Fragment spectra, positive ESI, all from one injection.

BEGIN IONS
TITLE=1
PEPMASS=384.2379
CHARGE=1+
266.2114 100 C16H28NO2+ loss of C4H6O4
248.2007 27 C16H26NO+ loss of C4H8O5
254.2113 14 C15H28NO2+ loss of C5H6O4
336.2173 13 C19H30NO4+ loss of CH4O2
171.1175 10 C13H15+
159.1171 9 C12H15+
95.0861 9 C7H11+
267.2154 9
81.0705 8 C6H9+
121.1017 8 C9H13+
END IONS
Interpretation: Tentative composition C20H34NO6+. Retention 255 s.

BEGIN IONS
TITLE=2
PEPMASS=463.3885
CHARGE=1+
463.3892 100 precursor
427.3682 55 C28H47N2O+ loss of 2 H2O
445.3797 52 C28H49N2O2+ loss of H2O
72.0815 40 C4H10N+
410.3405 21
428.3666 12
75.0271 9
133.1012 8 C10H13+
445.2951 8
446.3800 7
END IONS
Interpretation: C28H51N2O3+; most likely C28H50N2O3 as [M+H]+. No structure assigned. Class: Steroids and steroid derivatives. Retention 274 s.

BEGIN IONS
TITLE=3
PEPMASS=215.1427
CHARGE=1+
215.1431 100 precursor
173.0965 14 C12H13O+ loss of C3H6
145.1012 13 C11H13+ loss of C4H6O
159.0805 13 C11H11O+ loss of C4H8
157.0260 11
187.1479 9 C14H19+ loss of CO
187.1118 9 C13H15O+ loss of C2H4
119.0861 8 C9H11+ loss of C6H8O
105.0701 7 C8H9+ loss of C7H10O
173.1325 7 C13H17+ loss of C2H2O
END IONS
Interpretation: Composition C15H19O+; not identified further. Retention 256 s.

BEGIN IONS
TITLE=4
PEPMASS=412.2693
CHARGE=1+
294.2428 100 C18H32NO2+ loss of C4H6O4
276.2319 23 C18H30NO+ loss of C4H8O5
282.2429 15 C17H32NO2+ loss of C5H6O4
364.2486 13 C21H34NO4+ loss of CH4O2
247.2061 11 C17H27O+ loss of C5H11NO5
81.0706 9 C6H9+
95.0861 9 C7H11+
121.1014 8 C9H13+
93.0701 7 C7H9+
295.2482 7
END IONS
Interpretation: Composition C22H38NO6+; not identified further. Retention 288 s.

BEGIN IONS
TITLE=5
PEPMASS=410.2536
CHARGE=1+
292.2271 100 C18H30NO2+ loss of C4H6O4
280.2273 21 C17H30NO2+ loss of C5H6O4
362.2315 18
274.2165 16 C18H28NO+ loss of C4H8O5
95.0862 10 C7H11+
81.0706 10 C6H9+
121.1015 9 C9H13+
131.0858 9 C10H11+
133.1011 9 C10H13+
93.0702 8 C7H9+
END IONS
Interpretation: Tentative composition C22H36NO6+. Retention 277 s.

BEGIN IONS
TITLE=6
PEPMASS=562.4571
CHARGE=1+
562.4578 100 precursor
100.0761 56 C5H10NO+
544.4503 15 C33H58N3O3+ loss of H2O
414.3365 14 C27H44NO2+ loss of C6H16N2O2
396.3264 5
72.0815 5 C4H10N+
545.4564 4
112.0758 4 C6H10NO+
493.0537 4
530.0504 4
END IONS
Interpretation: C33H60N3O4+; most likely C33H59N3O4 as [M+H]+. No structure assigned. Class: Steroids and steroid derivatives. Retention 275 s.
Chance of each structure for C33H59N3O4 [M+H]+: 30% CC(=O)NCCCCNCCCNC(=O)CCC(C)C1CCC2C3CCC4CC(O)CCC4(C)C3CC(O)C12C | 13% CC(=O)NCCCCNCCCNC(=O)CCC(C)C1CCC2C3CC(O)C4CC(O)CCC4(C)C3CCC12C | 12% N-acetyl-spermidine-CDCA, CC(=O)NCCCCNCCCNC(=O)CCC(C)C1CCC2C3C(O)CC4CC(O)CCC4(C)C3CCC12C | 45% none of these

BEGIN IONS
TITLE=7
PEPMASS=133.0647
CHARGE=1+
105.0703 100 C8H9+ loss of CO
133.0650 94 precursor
91.0548 34 C7H7+ loss of C2H2O
79.0549 8 C6H7+ loss of C3H2O
103.0548 7 C8H7+ loss of CH2O
106.0734 5
131.0852 5
END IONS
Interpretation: Composition C9H9O+; not identified further. Retention 254 s.

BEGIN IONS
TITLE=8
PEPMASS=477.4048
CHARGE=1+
477.4059 100 precursor
441.3843 55 C29H49N2O+ loss of 2 H2O
86.0970 44 C5H12N+
459.3944 37 C29H51N2O2+ loss of H2O
81.0704 11 C6H9+
84.0813 8 C5H10N+
460.3985 8
109.1018 8 C8H13+
69.0706 8 C5H9+
459.3305 7
END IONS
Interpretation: C29H53N2O3+; most likely C29H52N2O3 as [M+H]+. No structure assigned. Class: Steroids and steroid derivatives. Retention 278 s.
Chance of each structure for C29H52N2O3 [M+H]+: 10% CC(CCC(=O)NCCCCCN)C1CCC2C3CC(O)C4CC(O)CCC4(C)C3CCC12C (in silico) | 5% CC(CCC(=O)NCCCN(C)C)C1CCC2C3CCC4CC(O)CCC4(C)C3CC(O)C12C | 85% none of these

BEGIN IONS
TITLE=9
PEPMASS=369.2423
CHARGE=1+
353.2473 100
335.2371 34
159.1169 30 C12H15+
95.0860 25
157.1012 23 C12H13+
211.1484 20 C16H19+ loss of C8H14O3
81.0705 18
147.1166 17 C11H15+
145.1010 17 C11H13+
185.1326 16 C14H17+ loss of C10H16O3
END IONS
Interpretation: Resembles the [M+H-H2O]+ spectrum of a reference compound (CC(C=CC(=O)O)C1CCC2C3C(=O)CC4CC(O)CCC4(C)C3CCC12C, m/z 371.2581); the precursor differs by -H2. That gives C24H33O3+. Treat the relationship as a lead only. Retention 269 s.

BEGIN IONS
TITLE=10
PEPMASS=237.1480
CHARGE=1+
237.1480 100 precursor
195.1383 51 C12H19O2+ loss of C2H2O
135.0805 21 C9H11O+ loss of C5H10O2
181.0858 20 C10H13O3+ loss of C4H8
209.1537 14 C13H21O2+ loss of CO
224.1248 11
177.1276 9 C12H17O+ loss of C2H4O2
93.0705 7 C7H9+ loss of C7H12O3
193.1578 7
71.0864 6 C5H11+ loss of C9H10O3
END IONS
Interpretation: Composition C14H21O3+; not identified further. Retention 279 s.
Chance of each structure for C14H22O4 [M+H-H2O]+: 13% CCCCCc1oc(C(O)CC(=O)O)c(C)c1C (in silico) | 3% CCCCCc1oc(CCC(=O)O)c(CO)c1C (in silico) | 84% none of these

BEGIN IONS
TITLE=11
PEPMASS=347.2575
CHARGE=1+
329.2474 100 C22H33O2+ loss of H2O
255.2107 98 C19H27+ loss of C3H8O3
161.1325 65 C12H17+ loss of C10H18O3
81.0706 53 C6H9+
147.1170 35 C11H15+
193.1222 32 C12H17O2+ loss of C10H18O
135.1172 31 C10H15+
175.1485 30 C13H19+ loss of C9H16O3
311.2370 23 C22H31O+ loss of 2 H2O
159.1169 23 C12H15+ loss of C10H20O3
END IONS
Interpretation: Composition C22H35O3+; not identified further. Class: Steroids and steroid derivatives. Retention 275 s.
Chance of each structure: 13% CC1C(=O)OC2CC3C4CCC5CC(O)CCC5(C)C4CCC3(C)C21 as [M+H]+ | 6% Dinordeoxycholic acid, CC(C(=O)O)C1CCC2C3CCC4CC(O)CCC4(C)C3CC(O)C12C as [M+H-H2O]+ | 4% Bis-nor-chenodeoxycholic-acid, CC(C(=O)O)C1CCC2C3C(O)CC4CC(O)CCC4(C)C3CCC12C as [M+H-H2O]+ | 77% none of these

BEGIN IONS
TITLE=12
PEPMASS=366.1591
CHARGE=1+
250.1118 100 C11H16N5S+ loss of C5H8O3
182.0496 63 C6H8N5S+ loss of C10H16O3
194.0498 34 C7H8N5S+ loss of C9H16O3
366.1619 11 precursor
117.0549 7 C5H9O3+
169.1023 6 C13H13+ loss of C3H11N5O3S
358.0333 5
251.1114 5
119.0862 5 C9H11+
161.0951 5
END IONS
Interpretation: C16H24N5O3S+; most likely C16H23N5O3S as [M+H]+. No structure assigned. Class: Purine nucleosides. Retention 267 s.
Chance of each structure for C16H23N5O3S [M+H]+: 19% CSc1nc(NCC=C(C)C)c2ncn(C3CC(O)C(CO)O3)c2n1 (in silico) | 81% none of these

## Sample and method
Organism or sample type: Rattus norvegicus
Acquired on: Q Exactive
Sample metadata: sleep: sleep deprivation; extract: methanol-water methanol-water (1:1); treatment: prebiotic diet (GOS and polydextrose); time: time point 4; strain: Sprague Dawley; method: C18 reverse phase, positive mode, Q Exactive; material: feces; latitude and longitude as deposited: 42.06 N, 87.67 W
Project: ONR Primary - Stool and Plasma
Tags: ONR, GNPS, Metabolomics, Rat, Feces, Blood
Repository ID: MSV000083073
